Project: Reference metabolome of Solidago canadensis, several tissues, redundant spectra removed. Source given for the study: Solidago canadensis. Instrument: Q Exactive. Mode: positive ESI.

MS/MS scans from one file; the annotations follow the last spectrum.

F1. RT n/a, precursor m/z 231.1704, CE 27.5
231.171: 5 precursor
185.133: 6
161.012: 3
148.047: 6
147.044: 9
145.101: 3
143.086: 3
132.102: 4 C6H14NO2+ (loss of C5H9NO)
119.050: 2
91.055: 4
86.097: 13 C5H12N+ (loss of C6H11NO3)
72.082: 100 C4H10N+ (loss of C7H13NO3)
56.966: 2
55.055: 10 C4H7+ (loss of C7H16N2O3)
F2. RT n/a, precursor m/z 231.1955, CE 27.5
185.133: 43
177.164: 94 C13H21+ (loss of 3 H2O)
121.101: 60 C9H13+ (loss of C4H14O3)
109.102: 43 C8H13+ (loss of C5H14O3)
107.086: 56 C8H11+ (loss of C5H16O3)
95.086: 100 C7H11+ (loss of C6H16O3)
93.071: 58 C7H9+ (loss of C6H18O3)
85.065: 33 C5H9O+ (loss of C8H18O2)
85.029: 38 C4H5O2+ (loss of C9H22O)
81.071: 79 C6H9+ (loss of C7H18O3)
79.055: 33 C6H7+ (loss of C7H20O3)
69.034: 65 C4H5O+ (loss of C9H22O2)
67.055: 35 C5H7+ (loss of C8H20O3)
55.055: 34 C4H7+ (loss of C9H20O3)
F3. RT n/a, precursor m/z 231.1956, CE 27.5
195.175: 33 C13H23O+ (loss of 2 H2O)
185.133: 27
177.164: 100 C13H21+ (loss of 3 H2O)
135.117: 17 C10H15+ (loss of C3H12O3)
121.102: 54 C9H13+ (loss of C4H14O3)
109.102: 36 C8H13+ (loss of C5H14O3)
107.086: 41 C8H11+ (loss of C5H16O3)
95.086: 69 C7H11+ (loss of C6H16O3)
93.070: 34 C7H9+ (loss of C6H18O3)
85.065: 29 C5H9O+ (loss of C8H18O2)
81.071: 56 C6H9+ (loss of C7H18O3)
69.071: 17 C5H9+ (loss of C8H18O3)
69.034: 23 C4H5O+ (loss of C9H22O2)
55.055: 25 C4H7+ (loss of C9H20O3)
F4. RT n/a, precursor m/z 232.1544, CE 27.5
232.155: 29 precursor
173.081: 10 C8H13O4+ (loss of C3H9N)
85.029: 100 C4H5O2+ (loss of C7H17NO2)
71.050: 2 C4H7O+ (loss of C7H15NO3)
60.082: 7 C3H10N+ (loss of C8H12O4)
F5. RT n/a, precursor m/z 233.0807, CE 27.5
233.081: 100 precursor
215.179: 7
215.070: 10 C13H11O3+ (loss of H2O)
173.060: 9 C11H9O2+ (loss of C2H4O2)
155.060: 4
147.044: 10 C9H7O2+ (loss of C4H6O2)
145.101: 4 C11H13+ (loss of C2O4)
145.065: 16 C10H9O+ (loss of C3H4O3)
141.070: 7 C11H9+ (loss of C2H4O4)
121.101: 4
119.086: 5 C9H11+ (loss of C4H2O4)
117.070: 13 C9H9+ (loss of C4H4O4)
93.070: 4 C7H9+ (loss of C6H4O4)
81.070: 4 C6H9+ (loss of C7H4O4)

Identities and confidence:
F1 (231.1704): Likely formula C11H22N2O3 ([M+H]+, ion C11H23N2O3+). Class: Carboxylic acids and derivatives.
Candidates for C11H22N2O3 [M+H]+, with the chance of each: 0.08 Valylleucine, CC(C)CC(NC(=O)C(N)C(C)C)C(=O)O; 0.05 ValylIsoleucine, CCC(C)C(NC(=O)C(N)C(C)C)C(=O)O; 0.87 something else
F2 (231.1955): Likely formula C13H26O3 ([M+H]+, ion C13H27O3+).
F3 (231.1956): Likely formula C13H26O3 ([M+H]+, ion C13H27O3+).
F4 (232.1544): CAR 4:0, C11H22NO4, [M]+ (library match).
F5 (233.0807): Ion formula C13H13O4+; adduct and structure open.
